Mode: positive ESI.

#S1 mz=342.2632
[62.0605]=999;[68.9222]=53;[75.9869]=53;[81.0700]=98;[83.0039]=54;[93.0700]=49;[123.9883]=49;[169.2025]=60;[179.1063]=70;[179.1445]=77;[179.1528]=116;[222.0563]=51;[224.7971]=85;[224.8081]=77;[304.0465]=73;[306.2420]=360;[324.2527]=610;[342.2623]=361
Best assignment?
Composition C19H36NO4+; not identified further. Eluted at 709 s.
Peak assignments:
m/z 62.0605 C2H8NO+
m/z 81.0700 C6H9+
m/z 93.0700 C7H9+
m/z 179.1063 C11H15O2+
m/z 306.2420 C19H32NO2+
m/z 324.2527 C19H34NO3+
m/z 342.2623 precursor

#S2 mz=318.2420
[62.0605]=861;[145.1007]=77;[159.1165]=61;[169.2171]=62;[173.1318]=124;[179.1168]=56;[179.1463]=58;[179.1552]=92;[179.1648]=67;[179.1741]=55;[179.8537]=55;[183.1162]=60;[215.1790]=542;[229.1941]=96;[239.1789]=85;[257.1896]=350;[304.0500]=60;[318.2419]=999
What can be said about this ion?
Level 3: NAE 18:5 | C20H31NO2 | [M+H]+. Eluted at 710 s.
Peak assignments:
m/z 62.0605 C2H8NO+
m/z 145.1007 C11H13+
m/z 159.1165 C12H15+
m/z 173.1318 C13H17+
m/z 215.1790 C16H23+
m/z 229.1941 C17H25+
m/z 239.1789 C18H23+
m/z 257.1896 C18H25O+
m/z 318.2419 precursor

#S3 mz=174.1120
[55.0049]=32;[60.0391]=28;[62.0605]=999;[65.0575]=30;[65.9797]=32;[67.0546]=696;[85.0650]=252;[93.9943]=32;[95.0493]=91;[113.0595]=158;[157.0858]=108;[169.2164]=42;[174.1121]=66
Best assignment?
Likely formula C8H15NO3 ([M+H]+, ion C8H16NO3+). Eluted at 711 s.
Chance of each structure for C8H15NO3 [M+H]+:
O=CCCCCC(=O)NCCO (in silico): 6%
5-hydroxy-N-(2-hydroxyethyl)-2-methylpent-2-enamide, CC(=CCCO)C(=O)NCCO: 6%
not listed: 88%
Peak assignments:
m/z 62.0605 C2H8NO+
m/z 67.0546 C5H7+
m/z 85.0650 C5H9O+
m/z 95.0493 C6H7O+
m/z 113.0595 C6H9O2+
m/z 157.0858 C8H13O3+
m/z 174.1121 precursor

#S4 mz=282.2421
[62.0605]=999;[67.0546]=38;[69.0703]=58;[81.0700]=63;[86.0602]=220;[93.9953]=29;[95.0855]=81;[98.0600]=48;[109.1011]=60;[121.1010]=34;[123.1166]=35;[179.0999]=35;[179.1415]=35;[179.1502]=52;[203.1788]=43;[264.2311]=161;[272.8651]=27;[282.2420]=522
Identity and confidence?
Fragments are those of a N-acylethanolamine. Mass fits NAE 15:2, C17H31NO2, as [M+H]+. Eluted at 712 s.
Peak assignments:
m/z 62.0605 C2H8NO+
m/z 69.0703 C5H9+
m/z 81.0700 C6H9+
m/z 86.0602 C4H8NO+
m/z 95.0855 C7H11+
m/z 98.0600 C5H8NO+
m/z 109.1011 C8H13+
m/z 203.1788 C15H23+
m/z 264.2311 C17H30NO+
m/z 282.2420 precursor

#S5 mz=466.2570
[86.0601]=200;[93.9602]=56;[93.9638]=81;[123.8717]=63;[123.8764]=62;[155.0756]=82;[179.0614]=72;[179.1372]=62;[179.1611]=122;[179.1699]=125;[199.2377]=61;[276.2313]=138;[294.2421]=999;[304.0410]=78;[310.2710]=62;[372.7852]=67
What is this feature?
No confident match or formula. Eluted at 714 s.

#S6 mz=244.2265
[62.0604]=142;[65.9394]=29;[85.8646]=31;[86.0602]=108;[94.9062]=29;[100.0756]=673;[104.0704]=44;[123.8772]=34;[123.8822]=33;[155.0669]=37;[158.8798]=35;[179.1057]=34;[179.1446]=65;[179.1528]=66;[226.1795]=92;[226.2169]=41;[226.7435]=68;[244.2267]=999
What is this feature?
Likely formula C14H29NO2 ([M+H]+, ion C14H30NO2+). Eluted at 714 s.
Peak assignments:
m/z 62.0604 C2H8NO+
m/z 86.0602 C4H8NO+
m/z 100.0756 C5H10NO+
m/z 104.0704 C4H10NO2+
m/z 226.2169 C14H28NO+
m/z 244.2267 precursor

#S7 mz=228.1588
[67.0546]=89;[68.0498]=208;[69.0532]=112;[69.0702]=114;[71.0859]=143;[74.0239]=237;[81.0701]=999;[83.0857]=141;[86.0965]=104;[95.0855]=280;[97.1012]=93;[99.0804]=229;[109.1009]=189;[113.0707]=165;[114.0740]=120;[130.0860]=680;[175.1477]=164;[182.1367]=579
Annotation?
Composition C12H22NO3+; not identified further. Eluted at 715 s.
Peak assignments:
m/z 67.0546 C5H7+
m/z 68.0498 C4H6N+
m/z 69.0702 C5H9+
m/z 71.0859 C5H11+
m/z 74.0239 C2H4NO2+
m/z 81.0701 C6H9+
m/z 83.0857 C6H11+
m/z 86.0965 C5H12N+
m/z 95.0855 C7H11+
m/z 97.1012 C7H13+
m/z 99.0804 C6H11O+
m/z 109.1009 C8H13+
m/z 130.0860 C6H12NO2+

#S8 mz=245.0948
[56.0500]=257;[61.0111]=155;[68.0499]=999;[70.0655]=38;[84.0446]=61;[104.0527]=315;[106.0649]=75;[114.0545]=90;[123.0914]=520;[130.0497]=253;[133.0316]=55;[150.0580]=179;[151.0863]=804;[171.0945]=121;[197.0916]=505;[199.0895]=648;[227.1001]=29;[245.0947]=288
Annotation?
Likely formula C10H16N2O3S ([M+H]+, ion C10H17N2O3S+). Class: Carboxylic acids and derivatives. Eluted at 718 s.
Chance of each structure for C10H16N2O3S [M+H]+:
CSCCC(NC(=O)C1CCC=N1)C(=O)O (in silico): 18%
not listed: 82%
Peak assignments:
m/z 56.0500 C3H6N+
m/z 61.0111 C2H5S+
m/z 68.0499 C4H6N+
m/z 84.0446 C4H6NO+
m/z 104.0527 C4H10NS+
m/z 106.0649 C7H8N+
m/z 114.0545 C5H8NO2+
m/z 123.0914 C7H11N2+
m/z 130.0497 C5H8NO3+
m/z 133.0316 C5H9O2S+
m/z 150.0580 C5H12NO2S+
m/z 151.0863 C8H11N2O+
m/z 171.0945 C8H15N2S+
m/z 197.0916 C9H13N2O3+
m/z 199.0895 C9H15N2OS+
m/z 245.0947 precursor

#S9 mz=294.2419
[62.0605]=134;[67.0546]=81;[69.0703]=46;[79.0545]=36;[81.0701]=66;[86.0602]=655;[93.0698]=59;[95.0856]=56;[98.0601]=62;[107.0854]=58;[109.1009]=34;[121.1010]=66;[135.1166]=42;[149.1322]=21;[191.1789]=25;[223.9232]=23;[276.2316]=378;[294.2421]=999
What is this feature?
Composition C18H32NO2+; not identified further. Eluted at 719 s.
Peak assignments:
m/z 62.0605 C2H8NO+
m/z 67.0546 C5H7+
m/z 69.0703 C5H9+
m/z 79.0545 C6H7+
m/z 81.0701 C6H9+
m/z 86.0602 C4H8NO+
m/z 93.0698 C7H9+
m/z 95.0856 C7H11+
m/z 98.0601 C5H8NO+
m/z 107.0854 C8H11+
m/z 109.1009 C8H13+
m/z 121.1010 C9H13+
m/z 135.1166 C10H15+
m/z 276.2316 C18H30NO+
m/z 294.2421 precursor

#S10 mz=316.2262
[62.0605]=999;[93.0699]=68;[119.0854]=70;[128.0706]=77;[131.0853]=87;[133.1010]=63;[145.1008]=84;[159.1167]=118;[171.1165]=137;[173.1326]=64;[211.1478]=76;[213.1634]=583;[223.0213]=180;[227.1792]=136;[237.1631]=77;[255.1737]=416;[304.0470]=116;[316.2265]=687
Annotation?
Composition C20H30NO2+; not identified further. Eluted at 726 s.
Peak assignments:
m/z 62.0605 C2H8NO+
m/z 93.0699 C7H9+
m/z 119.0854 C9H11+
m/z 128.0706 C6H10NO2+
m/z 131.0853 C10H11+
m/z 133.1010 C10H13+
m/z 145.1008 C11H13+
m/z 159.1167 C12H15+
m/z 171.1165 C13H15+
m/z 173.1326 C13H17+
m/z 211.1478 C16H19+
m/z 213.1634 C16H21+
m/z 227.1792 C17H23+
m/z 237.1631 C18H21+
m/z 255.1737 C18H23O+
m/z 316.2265 precursor

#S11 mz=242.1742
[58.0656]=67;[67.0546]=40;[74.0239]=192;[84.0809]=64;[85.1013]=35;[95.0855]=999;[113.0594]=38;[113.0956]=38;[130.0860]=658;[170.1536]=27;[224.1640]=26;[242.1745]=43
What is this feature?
Composition C13H24NO3+; not identified further. Class: Carboxylic acids and derivatives. Eluted at 726 s.
Peak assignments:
m/z 58.0656 C3H8N+
m/z 67.0546 C5H7+
m/z 74.0239 C2H4NO2+
m/z 84.0809 C5H10N+
m/z 95.0855 C7H11+
m/z 130.0860 C6H12NO2+
m/z 242.1745 precursor

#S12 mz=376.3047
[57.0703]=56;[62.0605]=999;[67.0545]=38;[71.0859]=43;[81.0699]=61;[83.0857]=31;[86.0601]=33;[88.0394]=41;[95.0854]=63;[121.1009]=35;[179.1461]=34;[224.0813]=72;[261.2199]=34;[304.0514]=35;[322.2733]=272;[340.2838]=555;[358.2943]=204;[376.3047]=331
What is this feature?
Likely formula C20H41NO5 ([M+H]+, ion C20H42NO5+). Eluted at 727 s.
Peak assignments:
m/z 57.0703 C4H9+
m/z 62.0605 C2H8NO+
m/z 71.0859 C5H11+
m/z 81.0699 C6H9+
m/z 88.0394 C3H6NO2+
m/z 95.0854 C7H11+
m/z 322.2733 C20H36NO2+
m/z 340.2838 C20H38NO3+
m/z 358.2943 C20H40NO4+
m/z 376.3047 precursor

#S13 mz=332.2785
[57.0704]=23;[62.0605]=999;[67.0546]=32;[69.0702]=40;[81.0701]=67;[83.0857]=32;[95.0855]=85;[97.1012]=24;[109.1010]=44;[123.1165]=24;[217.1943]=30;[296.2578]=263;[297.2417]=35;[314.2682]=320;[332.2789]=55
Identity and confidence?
Likely formula C18H37NO4 ([M+H]+, ion C18H38NO4+). Class: Organonitrogen compounds. Eluted at 728 s.
Chance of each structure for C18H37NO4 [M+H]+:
O=C(CCCCCCCCC(O)CCCCCCO)NCCO (in silico): 6%
CCCCCCC(O)C(O)CCCCCCCC(=O)NCCO (in silico): 5%
not listed: 89%
Peak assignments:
m/z 62.0605 C2H8NO+
m/z 69.0702 C5H9+
m/z 81.0701 C6H9+
m/z 95.0855 C7H11+
m/z 109.1010 C8H13+
m/z 296.2578 C18H34NO2+
m/z 314.2682 C18H36NO3+
m/z 332.2789 precursor

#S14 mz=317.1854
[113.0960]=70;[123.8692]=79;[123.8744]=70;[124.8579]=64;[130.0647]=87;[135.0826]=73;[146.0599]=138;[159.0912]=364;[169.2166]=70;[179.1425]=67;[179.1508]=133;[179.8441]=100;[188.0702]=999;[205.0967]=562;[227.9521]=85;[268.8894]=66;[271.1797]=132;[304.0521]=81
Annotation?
Likely formula C18H24N2O3 ([M+H]+, ion C18H25N2O3+). Class: Carboxylic acids and derivatives. Eluted at 731 s.
Peak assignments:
m/z 113.0960 C7H13O+
m/z 130.0647 C9H8N+
m/z 146.0599 C9H8NO+
m/z 159.0912 C10H11N2+
m/z 179.1425 C12H19O+
m/z 188.0702 C11H10NO2+
m/z 205.0967 C11H13N2O2+
m/z 271.1797 C17H23N2O+

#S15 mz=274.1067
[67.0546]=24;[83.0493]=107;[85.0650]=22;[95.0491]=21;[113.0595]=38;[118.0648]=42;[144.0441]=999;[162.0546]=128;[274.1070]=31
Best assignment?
Composition C15H16NO4+; not identified further. Class: Indoles and derivatives. Eluted at 732 s.
Peak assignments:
m/z 83.0493 C5H7O+
m/z 118.0648 C8H8N+
m/z 144.0441 C9H6NO+
m/z 162.0546 C9H8NO2+
m/z 274.1070 precursor

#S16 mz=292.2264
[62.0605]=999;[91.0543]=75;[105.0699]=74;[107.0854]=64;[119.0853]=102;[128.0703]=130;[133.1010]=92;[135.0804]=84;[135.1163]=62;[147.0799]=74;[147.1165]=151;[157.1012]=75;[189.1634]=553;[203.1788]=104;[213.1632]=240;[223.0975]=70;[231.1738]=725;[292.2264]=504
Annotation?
Fragments are those of a N-acylethanolamine. Mass fits NAE 16:4, C18H29NO2, as [M+H]+. Eluted at 733 s.
Peak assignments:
m/z 62.0605 C2H8NO+
m/z 91.0543 C7H7+
m/z 105.0699 C8H9+
m/z 107.0854 C8H11+
m/z 119.0853 C9H11+
m/z 128.0703 C6H10NO2+
m/z 133.1010 C10H13+
m/z 135.0804 C9H11O+
m/z 135.1163 C10H15+
m/z 147.0799 C10H11O+
m/z 147.1165 C11H15+
m/z 157.1012 C12H13+
m/z 189.1634 C14H21+
m/z 203.1788 C15H23+
m/z 213.1632 C16H21+
m/z 231.1738 C16H23O+
m/z 292.2264 precursor

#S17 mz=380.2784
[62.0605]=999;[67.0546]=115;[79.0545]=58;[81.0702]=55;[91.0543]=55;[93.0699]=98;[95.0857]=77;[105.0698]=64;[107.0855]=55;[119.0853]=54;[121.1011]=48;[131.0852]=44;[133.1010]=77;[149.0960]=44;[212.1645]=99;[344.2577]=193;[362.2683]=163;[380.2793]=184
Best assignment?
Likely formula C22H37NO4 ([M+H]+, ion C22H38NO4+). Eluted at 735 s.
Peak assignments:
m/z 62.0605 C2H8NO+
m/z 67.0546 C5H7+
m/z 79.0545 C6H7+
m/z 81.0702 C6H9+
m/z 91.0543 C7H7+
m/z 93.0699 C7H9+
m/z 95.0857 C7H11+
m/z 105.0698 C8H9+
m/z 107.0855 C8H11+
m/z 119.0853 C9H11+
m/z 121.1011 C9H13+
m/z 131.0852 C10H11+
m/z 133.1010 C10H13+
m/z 149.0960 C10H13O+
m/z 212.1645 C12H22NO2+
m/z 344.2577 C22H34NO2+
m/z 362.2683 C22H36NO3+
m/z 380.2793 precursor

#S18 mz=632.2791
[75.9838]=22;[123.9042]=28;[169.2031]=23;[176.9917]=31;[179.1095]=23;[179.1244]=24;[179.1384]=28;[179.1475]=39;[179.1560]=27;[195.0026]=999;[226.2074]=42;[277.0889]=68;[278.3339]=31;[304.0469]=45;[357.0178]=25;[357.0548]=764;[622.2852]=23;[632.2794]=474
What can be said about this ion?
Not annotated. Eluted at 739 s.

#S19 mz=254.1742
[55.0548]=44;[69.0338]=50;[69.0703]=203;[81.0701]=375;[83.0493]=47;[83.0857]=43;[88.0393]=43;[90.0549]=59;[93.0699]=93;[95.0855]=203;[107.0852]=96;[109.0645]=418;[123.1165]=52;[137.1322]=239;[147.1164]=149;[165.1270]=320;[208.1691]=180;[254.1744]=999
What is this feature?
Composition C14H24NO3+; not identified further. Eluted at 741 s.
Peak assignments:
m/z 55.0548 C4H7+
m/z 69.0338 C4H5O+
m/z 69.0703 C5H9+
m/z 81.0701 C6H9+
m/z 83.0493 C5H7O+
m/z 83.0857 C6H11+
m/z 88.0393 C3H6NO2+
m/z 90.0549 C3H8NO2+
m/z 93.0699 C7H9+
m/z 95.0855 C7H11+
m/z 107.0852 C8H11+
m/z 109.0645 C7H9O+
m/z 123.1165 C9H15+
m/z 137.1322 C10H17+
m/z 147.1164 C11H15+
m/z 165.1270 C11H17O+
m/z 208.1691 C13H22NO+
m/z 254.1744 precursor

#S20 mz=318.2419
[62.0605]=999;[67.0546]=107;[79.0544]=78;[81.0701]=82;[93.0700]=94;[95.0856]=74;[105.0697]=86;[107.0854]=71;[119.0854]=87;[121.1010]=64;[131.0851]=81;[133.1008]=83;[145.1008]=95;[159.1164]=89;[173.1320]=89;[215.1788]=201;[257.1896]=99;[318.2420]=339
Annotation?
N-acylethanolamine; NAE 18:5; C20H31NO2; [M+H]+. Eluted at 744 s.
Peak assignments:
m/z 62.0605 C2H8NO+
m/z 67.0546 C5H7+
m/z 79.0544 C6H7+
m/z 81.0701 C6H9+
m/z 93.0700 C7H9+
m/z 95.0856 C7H11+
m/z 105.0697 C8H9+
m/z 107.0854 C8H11+
m/z 119.0854 C9H11+
m/z 121.1010 C9H13+
m/z 131.0851 C10H11+
m/z 133.1008 C10H13+
m/z 145.1008 C11H13+
m/z 159.1164 C12H15+
m/z 173.1320 C13H17+
m/z 215.1788 C16H23+
m/z 257.1896 C18H25O+
m/z 318.2420 precursor

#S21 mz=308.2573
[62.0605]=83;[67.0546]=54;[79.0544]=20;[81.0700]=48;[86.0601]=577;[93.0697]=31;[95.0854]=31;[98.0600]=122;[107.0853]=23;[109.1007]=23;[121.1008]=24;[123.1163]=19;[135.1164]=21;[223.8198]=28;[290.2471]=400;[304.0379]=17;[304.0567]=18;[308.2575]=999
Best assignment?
Composition C19H34NO2+; not identified further. Eluted at 745 s.
Peak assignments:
m/z 62.0605 C2H8NO+
m/z 67.0546 C5H7+
m/z 81.0700 C6H9+
m/z 86.0601 C4H8NO+
m/z 93.0697 C7H9+
m/z 95.0854 C7H11+
m/z 98.0600 C5H8NO+
m/z 107.0853 C8H11+
m/z 109.1007 C8H13+
m/z 121.1008 C9H13+
m/z 290.2471 C19H32NO+
m/z 308.2575 precursor

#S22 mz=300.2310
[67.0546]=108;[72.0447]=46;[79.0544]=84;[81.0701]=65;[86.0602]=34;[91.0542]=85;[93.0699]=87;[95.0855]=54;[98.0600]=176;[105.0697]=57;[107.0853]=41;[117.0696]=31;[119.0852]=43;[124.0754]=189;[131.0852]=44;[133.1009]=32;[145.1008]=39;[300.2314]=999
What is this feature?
Composition C20H30NO+; not identified further. Eluted at 745 s.
Peak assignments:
m/z 67.0546 C5H7+
m/z 72.0447 C3H6NO+
m/z 79.0544 C6H7+
m/z 81.0701 C6H9+
m/z 86.0602 C4H8NO+
m/z 91.0542 C7H7+
m/z 93.0699 C7H9+
m/z 95.0855 C7H11+
m/z 98.0600 C5H8NO+
m/z 105.0697 C8H9+
m/z 107.0853 C8H11+
m/z 117.0696 C9H9+
m/z 119.0852 C9H11+
m/z 124.0754 C7H10NO+
m/z 131.0852 C10H11+
m/z 133.1009 C10H13+
m/z 145.1008 C11H13+
m/z 300.2314 precursor

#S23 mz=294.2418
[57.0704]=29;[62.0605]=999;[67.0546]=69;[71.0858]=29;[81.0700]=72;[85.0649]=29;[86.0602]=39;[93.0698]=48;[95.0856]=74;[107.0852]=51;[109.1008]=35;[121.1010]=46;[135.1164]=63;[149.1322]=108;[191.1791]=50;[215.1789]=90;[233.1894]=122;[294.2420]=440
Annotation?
Fragments are those of a N-acylethanolamine. Mass fits NAE 16:3, C18H31NO2, as [M+H]+. Eluted at 747 s.
Peak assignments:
m/z 62.0605 C2H8NO+
m/z 67.0546 C5H7+
m/z 81.0700 C6H9+
m/z 93.0698 C7H9+
m/z 95.0856 C7H11+
m/z 107.0852 C8H11+
m/z 121.1010 C9H13+
m/z 135.1164 C10H15+
m/z 149.1322 C11H17+
m/z 191.1791 C14H23+
m/z 215.1789 C16H23+
m/z 233.1894 C16H25O+
m/z 294.2420 precursor

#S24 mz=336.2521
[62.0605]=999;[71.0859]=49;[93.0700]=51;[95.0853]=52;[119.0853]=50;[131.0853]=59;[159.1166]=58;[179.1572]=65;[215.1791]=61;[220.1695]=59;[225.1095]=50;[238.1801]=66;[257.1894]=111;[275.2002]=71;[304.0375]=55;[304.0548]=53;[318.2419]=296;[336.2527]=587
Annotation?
Composition C20H34NO3+; not identified further. Eluted at 748 s.
Peak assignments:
m/z 62.0605 C2H8NO+
m/z 71.0859 C5H11+
m/z 93.0700 C7H9+
m/z 95.0853 C7H11+
m/z 119.0853 C9H11+
m/z 131.0853 C10H11+
m/z 159.1166 C12H15+
m/z 215.1791 C16H23+
m/z 220.1695 C14H22NO+
m/z 238.1801 C14H24NO2+
m/z 257.1894 C18H25O+
m/z 275.2002 C18H27O2+
m/z 318.2419 C20H32NO2+
m/z 336.2527 precursor

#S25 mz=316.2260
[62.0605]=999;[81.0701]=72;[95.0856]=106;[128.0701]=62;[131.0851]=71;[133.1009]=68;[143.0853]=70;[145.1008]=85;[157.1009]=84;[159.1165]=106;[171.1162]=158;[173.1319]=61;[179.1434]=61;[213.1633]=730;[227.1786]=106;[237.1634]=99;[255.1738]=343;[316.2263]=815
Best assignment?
Composition C20H30NO2+; not identified further. Eluted at 748 s.
Peak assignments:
m/z 62.0605 C2H8NO+
m/z 81.0701 C6H9+
m/z 95.0856 C7H11+
m/z 128.0701 C6H10NO2+
m/z 131.0851 C10H11+
m/z 133.1009 C10H13+
m/z 143.0853 C11H11+
m/z 145.1008 C11H13+
m/z 157.1009 C12H13+
m/z 159.1165 C12H15+
m/z 171.1162 C13H15+
m/z 173.1319 C13H17+
m/z 179.1434 C12H19O+
m/z 213.1633 C16H21+
m/z 227.1786 C17H23+
m/z 237.1634 C18H21+
m/z 255.1738 C18H23O+
m/z 316.2263 precursor

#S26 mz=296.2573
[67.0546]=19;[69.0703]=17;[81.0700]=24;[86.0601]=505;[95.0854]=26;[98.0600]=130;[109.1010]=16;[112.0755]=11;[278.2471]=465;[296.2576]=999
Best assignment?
Composition C18H34NO2+; not identified further. Eluted at 750 s.
Peak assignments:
m/z 81.0700 C6H9+
m/z 86.0601 C4H8NO+
m/z 95.0854 C7H11+
m/z 98.0600 C5H8NO+
m/z 278.2471 C18H32NO+
m/z 296.2576 precursor

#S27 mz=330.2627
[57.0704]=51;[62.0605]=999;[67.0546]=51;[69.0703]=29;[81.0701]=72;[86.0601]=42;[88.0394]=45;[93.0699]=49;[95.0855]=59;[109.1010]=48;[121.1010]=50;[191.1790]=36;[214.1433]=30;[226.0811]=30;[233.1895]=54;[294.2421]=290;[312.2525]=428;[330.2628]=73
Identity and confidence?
Likely formula C18H35NO4 ([M+H]+, ion C18H36NO4+). Eluted at 750 s.
Chance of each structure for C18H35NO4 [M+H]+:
O=C(O)CCCCCCCCCCCCCCC(=O)NCCO (in silico): 14%
not listed: 86%
Peak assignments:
m/z 57.0704 C4H9+
m/z 62.0605 C2H8NO+
m/z 67.0546 C5H7+
m/z 81.0701 C6H9+
m/z 86.0601 C4H8NO+
m/z 88.0394 C3H6NO2+
m/z 93.0699 C7H9+
m/z 95.0855 C7H11+
m/z 109.1010 C8H13+
m/z 121.1010 C9H13+
m/z 233.1895 C16H25O+
m/z 294.2421 C18H32NO2+
m/z 312.2525 C18H34NO3+
m/z 330.2628 precursor

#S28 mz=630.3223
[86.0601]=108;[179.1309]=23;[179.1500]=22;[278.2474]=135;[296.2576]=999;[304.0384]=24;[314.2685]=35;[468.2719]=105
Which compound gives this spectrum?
Unassigned. Eluted at 751 s.

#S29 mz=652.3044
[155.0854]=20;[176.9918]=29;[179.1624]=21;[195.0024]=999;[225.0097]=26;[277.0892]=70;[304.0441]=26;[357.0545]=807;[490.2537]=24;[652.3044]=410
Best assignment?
No annotation. Eluted at 751 s.

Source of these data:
Method: positive ionization, MS/MS, C18 HPLC-HRMS
Run type: pooled QC
Title: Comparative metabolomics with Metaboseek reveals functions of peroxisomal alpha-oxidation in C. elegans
